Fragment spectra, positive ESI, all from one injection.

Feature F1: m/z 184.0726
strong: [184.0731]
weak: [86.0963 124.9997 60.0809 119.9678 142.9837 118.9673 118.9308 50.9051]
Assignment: C5H15NO4P, seen as [M]+; assigned to Phosphocholine, C[N+](C)(C)CCOP(=O)([O-])O. RT = 14.4 min.
Candidates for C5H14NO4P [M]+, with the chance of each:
Phosphocholine, C[N+](C)(C)CCOP(=O)([O-])O, p=0.94
none of these, p=0.06
Assigned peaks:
60.0809 = C3H10N+ protonated trimethylamine
86.0963 = C5H12N+
124.9997 = C2H6O4P+
184.0731 = C5H15NO4P+ (precursor)

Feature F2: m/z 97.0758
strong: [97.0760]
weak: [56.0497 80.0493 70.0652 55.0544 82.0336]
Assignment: The ion is C5H9N2+. RT = 14.4 min.
Assigned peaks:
55.0544 = C4H7+
56.0497 = C3H6N+
70.0652 = C4H8N+
80.0493 = C5H6N+
97.0760 = C5H9N2+ (precursor)

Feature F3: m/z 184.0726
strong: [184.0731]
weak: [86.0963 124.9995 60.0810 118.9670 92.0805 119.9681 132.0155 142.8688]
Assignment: C5H15NO4P, seen as [M]+; assigned to Phosphocholine, C[N+](C)(C)CCOP(=O)([O-])O. RT = 14.5 min.
Candidates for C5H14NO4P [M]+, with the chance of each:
Phosphocholine, C[N+](C)(C)CCOP(=O)([O-])O, p=0.94
none of these, p=0.06
Assigned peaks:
60.0810 = C3H10N+ protonated trimethylamine
86.0963 = C5H12N+
124.9995 = C2H6O4P+
184.0731 = C5H15NO4P+ (precursor)

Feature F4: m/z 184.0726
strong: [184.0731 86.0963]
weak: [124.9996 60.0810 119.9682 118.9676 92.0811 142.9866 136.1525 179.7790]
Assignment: C5H15NO4P, seen as [M]+; assigned to Phosphocholine, C[N+](C)(C)CCOP(=O)([O-])O. RT = 14.6 min.
Candidates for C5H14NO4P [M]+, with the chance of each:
Phosphocholine, C[N+](C)(C)CCOP(=O)([O-])O, p=0.94
none of these, p=0.06
Assigned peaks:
60.0810 = C3H10N+ protonated trimethylamine
86.0963 = C5H12N+
124.9996 = C2H6O4P+
184.0731 = C5H15NO4P+ (precursor)

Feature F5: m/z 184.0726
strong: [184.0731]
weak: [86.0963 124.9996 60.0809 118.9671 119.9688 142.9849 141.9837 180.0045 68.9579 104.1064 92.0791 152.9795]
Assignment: C5H15NO4P, seen as [M]+; assigned to Phosphocholine, C[N+](C)(C)CCOP(=O)([O-])O. RT = 14.8 min.
Candidates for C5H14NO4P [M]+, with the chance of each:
Phosphocholine, C[N+](C)(C)CCOP(=O)([O-])O, p=0.93
none of these, p=0.07
Assigned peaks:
60.0809 = C3H10N+ protonated trimethylamine
86.0963 = C5H12N+
124.9996 = C2H6O4P+
184.0731 = C5H15NO4P+ (precursor)

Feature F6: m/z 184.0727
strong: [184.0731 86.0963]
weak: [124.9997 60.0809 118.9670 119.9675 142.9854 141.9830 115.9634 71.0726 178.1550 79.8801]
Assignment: The ion is C5H15NO4P+. RT = 14.9 min.
Assigned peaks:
60.0809 = C3H10N+
86.0963 = C5H12N+
124.9997 = C2H6O4P+
184.0731 = C5H15NO4P+ (precursor)

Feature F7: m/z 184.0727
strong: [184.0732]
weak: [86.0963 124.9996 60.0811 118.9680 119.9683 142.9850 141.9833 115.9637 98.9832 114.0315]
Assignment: The ion is C5H15NO4P+. RT = 15.0 min.
Assigned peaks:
60.0811 = C3H10N+
86.0963 = C5H12N+
124.9996 = C2H6O4P+
184.0732 = C5H15NO4P+ (precursor)

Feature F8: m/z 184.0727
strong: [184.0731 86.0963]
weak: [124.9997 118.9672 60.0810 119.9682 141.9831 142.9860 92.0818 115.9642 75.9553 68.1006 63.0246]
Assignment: The ion is C5H15NO4P+. RT = 15.1 min.
Assigned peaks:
60.0810 = C3H10N+
86.0963 = C5H12N+
124.9997 = C2H6O4P+
184.0731 = C5H15NO4P+ (precursor)

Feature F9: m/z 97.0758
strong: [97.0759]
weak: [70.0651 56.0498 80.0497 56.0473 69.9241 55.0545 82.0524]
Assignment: The ion is C5H9N2+. RT = 15.1 min.
Assigned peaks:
55.0545 = C4H7+
56.0498 = C3H6N+
70.0651 = C4H8N+
80.0497 = C5H6N+
97.0759 = C5H9N2+ (precursor)

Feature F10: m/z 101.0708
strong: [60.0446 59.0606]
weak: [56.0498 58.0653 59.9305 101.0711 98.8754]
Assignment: The ion is C4H9N2O+. RT = 15.1 min.
Assigned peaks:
56.0498 = C3H6N+
58.0653 = C3H8N+
59.0606 = C2H7N2+
60.0446 = C2H6NO+
101.0711 = C4H9N2O+ (precursor)

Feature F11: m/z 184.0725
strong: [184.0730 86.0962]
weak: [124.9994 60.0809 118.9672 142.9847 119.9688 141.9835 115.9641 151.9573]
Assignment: The ion is C5H15NO4P+. RT = 15.2 min.
Assigned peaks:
60.0809 = C3H10N+
86.0962 = C5H12N+
124.9994 = C2H6O4P+
184.0730 = C5H15NO4P+ (precursor)

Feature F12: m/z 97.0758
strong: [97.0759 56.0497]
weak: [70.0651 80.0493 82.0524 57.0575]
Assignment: The ion is C5H9N2+. RT = 15.2 min.
Assigned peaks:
56.0497 = C3H6N+
70.0651 = C4H8N+
80.0493 = C5H6N+
97.0759 = C5H9N2+ (precursor)

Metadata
Organism: Homo sapiens
This injection: extract: lyophilized; method: LC-MS/MS positive, data-dependent MS2 setting IE2; material: stool; treatment: omnivore diet
Data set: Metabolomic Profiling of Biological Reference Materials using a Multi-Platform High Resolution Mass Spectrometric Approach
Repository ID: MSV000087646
